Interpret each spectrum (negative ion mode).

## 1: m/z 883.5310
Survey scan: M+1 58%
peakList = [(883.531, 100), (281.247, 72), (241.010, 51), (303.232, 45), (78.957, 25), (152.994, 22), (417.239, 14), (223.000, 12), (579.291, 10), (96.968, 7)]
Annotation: Level 3: PI 18:1_20:4 | C47H81O13P | [M-H]-. RT = 810 s CE 30.
Assigned peaks: 152.994: C3H6O5P-; 223.000: C6H8O7P-; 241.010: C6H10O8P-; 281.247: C18H33O2-; 303.232: C20H31O2-; 579.291: C27H48O11P-; 883.531: C47H80O13P- precursor

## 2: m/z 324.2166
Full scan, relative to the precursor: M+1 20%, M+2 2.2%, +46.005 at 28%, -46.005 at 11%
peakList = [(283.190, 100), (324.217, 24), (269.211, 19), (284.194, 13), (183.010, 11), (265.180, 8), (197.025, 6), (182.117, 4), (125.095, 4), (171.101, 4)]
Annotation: Composition C18H30NO4-; not identified further. This ion alone may not settle the call. (p = 0.97). RT = 795 s CE 30.
Assigned peaks: 182.117: C10H16NO2-; 265.180: C16H25O3- (C2H5NO lost); 269.211: C16H29O3- (C2HNO lost); 283.190: C16H27O4- (C2H3N lost); 324.217: C18H30NO4- precursor

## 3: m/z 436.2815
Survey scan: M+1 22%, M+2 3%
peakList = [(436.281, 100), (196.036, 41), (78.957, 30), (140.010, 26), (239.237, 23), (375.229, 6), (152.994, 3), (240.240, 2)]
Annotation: Composition C21H43NO6P-; not identified further. Likely class: Glycerophospholipids. (p = 1.00). RT = 812 s CE 30.
Assigned peaks: 140.010: C2H7NO4P-; 152.994: C3H6O5P-; 196.036: C5H11NO5P-; 239.237: C16H31O-; 436.281: C21H43NO6P- precursor

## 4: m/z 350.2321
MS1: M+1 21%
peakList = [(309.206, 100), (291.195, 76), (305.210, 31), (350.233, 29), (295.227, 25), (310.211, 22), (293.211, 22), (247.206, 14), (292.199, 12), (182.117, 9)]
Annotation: Likely formula C20H33NO4 ([M-H]-, ion C20H32NO4-). (p = 0.95). RT = 803 s CE 30.
Assigned peaks: 182.117: C10H16NO2-; 291.195: C18H27O3- (C2H5NO lost); 293.211: C18H29O3- (C2H3NO lost); 295.227: C18H31O3- (C2HNO lost); 305.210: C19H29O3- (CH3NO lost); 309.206: C18H29O4- (C2H3N lost); 350.233: C20H32NO4- precursor

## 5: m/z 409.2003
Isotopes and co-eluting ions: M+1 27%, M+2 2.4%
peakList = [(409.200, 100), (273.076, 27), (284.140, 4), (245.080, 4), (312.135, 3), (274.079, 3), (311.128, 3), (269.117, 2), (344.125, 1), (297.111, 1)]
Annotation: Likely formula C25H30O5 ([M-H]-, ion C25H29O5-). (p = 0.98). RT = 798 s CE 30.
Assigned peaks: 245.080: C14H13O4-; 269.117: C17H17O3-; 273.076: C15H13O5-; 284.140: C18H20O3-•; 297.111: C18H17O4-; 312.135: C19H20O4-•; 409.200: C25H29O5- precursor
Ranked candidates for C25H30O5 [M-H]-: CC(C)=CCC1C(C)=CCC2(C)C(=O)c3c(c(C=O)c(O)c(O)c3C(C)C)C(=O)C12: 0.14; Heliocide H4, CC(C)=CCC1C(C)=CCC2C(=O)c3c(C=O)c(O)c(O)c(C(C)C)c3C(=O)C21C: 0.09; CC(C)=CCCC1=CCC2(C)C(=O)c3c(c(C=O)c(O)c(O)c3C(C)C)C(=O)C2C1: 0.09; CC(C)=CCCC1=CCC2C(=O)c3c(C=O)c(O)c(O)c(C(C)C)c3C(=O)C2(C)C1: 0.09; none of these: 0.59

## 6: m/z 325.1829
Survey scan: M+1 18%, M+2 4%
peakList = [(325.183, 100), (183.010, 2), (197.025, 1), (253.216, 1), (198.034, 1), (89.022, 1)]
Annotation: Likely formula C18H30O3S ([M-H]-, ion C18H29O3S-). Likely class: Benzene and substituted derivatives. (p = 0.98). RT = 803 s CE 30.
Assigned peaks: 183.010: C8H7O3S-; 197.025: C9H9O3S-; 198.034: C9H10O3S-•; 253.216: C16H29O2- (C2OS lost); 325.183: C18H29O3S- precursor
Ranked candidates for C18H30O3S [M-H]-: Dodecylbenzenesulfonic acid, CCCCCCCCCCCCc1ccc(S(=O)(=O)O)cc1: 0.32; 4-dodecan-3-ylbenzenesulfonic acid, CCCCCCCCCC(CC)c1ccc(S(=O)(=O)O)cc1: 0.06; 2-dodecylbenzenesulfonic acid, CCCCCCCCCCCCc1ccccc1S(=O)(=O)O: 0.03; none of these: 0.59

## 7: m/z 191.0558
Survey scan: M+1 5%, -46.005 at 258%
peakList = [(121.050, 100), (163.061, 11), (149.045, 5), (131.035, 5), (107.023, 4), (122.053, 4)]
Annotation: Composition C7H11O6-; not identified further. Likely class: Fatty Acyls. This ion alone may not settle the call. (p = 0.91). RT = 800 s CE 30.
Assigned peaks: 121.050: C4H9O4- (C3H2O2 lost); 131.035: C5H7O4- (C2H4O2 lost); 149.045: C5H9O5- (C2H2O lost); 163.061: C6H11O5- (CO lost)

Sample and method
Sample origin: Homo sapiens
Strain: RKO
Time: 72 h pyruvate deprivation
Method: negative mode, HSS T3 reversed phase
Genotype: wild type (negative control shRNA)
Treatment: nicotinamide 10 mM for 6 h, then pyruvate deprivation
Material: colorectal cancer cells
Project: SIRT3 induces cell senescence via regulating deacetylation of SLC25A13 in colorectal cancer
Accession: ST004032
